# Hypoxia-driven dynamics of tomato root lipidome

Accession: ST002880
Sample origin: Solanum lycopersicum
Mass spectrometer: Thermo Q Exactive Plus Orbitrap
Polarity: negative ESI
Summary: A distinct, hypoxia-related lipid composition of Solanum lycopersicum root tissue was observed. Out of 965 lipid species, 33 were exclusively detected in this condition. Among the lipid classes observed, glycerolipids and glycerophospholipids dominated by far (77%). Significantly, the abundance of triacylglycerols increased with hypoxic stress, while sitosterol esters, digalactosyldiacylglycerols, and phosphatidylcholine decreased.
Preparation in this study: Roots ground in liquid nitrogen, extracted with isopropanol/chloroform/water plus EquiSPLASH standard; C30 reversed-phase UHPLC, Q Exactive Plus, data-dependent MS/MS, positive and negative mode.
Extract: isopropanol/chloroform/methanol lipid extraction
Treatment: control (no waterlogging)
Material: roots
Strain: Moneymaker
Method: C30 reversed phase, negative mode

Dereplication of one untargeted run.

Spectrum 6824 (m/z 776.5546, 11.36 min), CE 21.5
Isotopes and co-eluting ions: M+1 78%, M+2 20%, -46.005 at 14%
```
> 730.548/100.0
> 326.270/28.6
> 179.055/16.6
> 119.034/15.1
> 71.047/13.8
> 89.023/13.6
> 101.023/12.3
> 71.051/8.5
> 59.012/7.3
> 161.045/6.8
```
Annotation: Ion formula C41H78NO12-; adduct and structure open.

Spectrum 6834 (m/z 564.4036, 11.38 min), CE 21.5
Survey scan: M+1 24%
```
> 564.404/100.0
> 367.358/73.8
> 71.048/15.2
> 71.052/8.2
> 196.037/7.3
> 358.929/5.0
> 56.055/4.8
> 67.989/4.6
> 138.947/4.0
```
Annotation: Level 3: LPE 24:0 | C29H60NO7P | [M-H]-. Branching and the place of the chain on the backbone are not determined.

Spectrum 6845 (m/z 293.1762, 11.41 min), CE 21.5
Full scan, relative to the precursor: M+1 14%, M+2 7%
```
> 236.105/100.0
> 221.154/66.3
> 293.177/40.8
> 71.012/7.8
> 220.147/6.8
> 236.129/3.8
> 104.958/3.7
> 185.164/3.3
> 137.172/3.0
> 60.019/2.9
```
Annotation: C17H25O4-; most likely C17H26O4 as [M-H]-. No structure assigned.
Candidates for C17H26O4 [M-H]-, with the chance of each: CC(C)(C)C1=CC(O)(CCC(=O)O)C=C(C(C)(C)C)C1=O: 37%; CCOC(=O)C1=CC(O)(C(C)(C)C)C(=O)C(C(C)(C)C)=C1: 4%; (3,5-ditert-butyl-4-hydroxyphenyl) 3-hydroxypropanoate, CC(C)(C)c1cc(OC(=O)CCO)cc(C(C)(C)C)c1O: 4%; something else: 55%
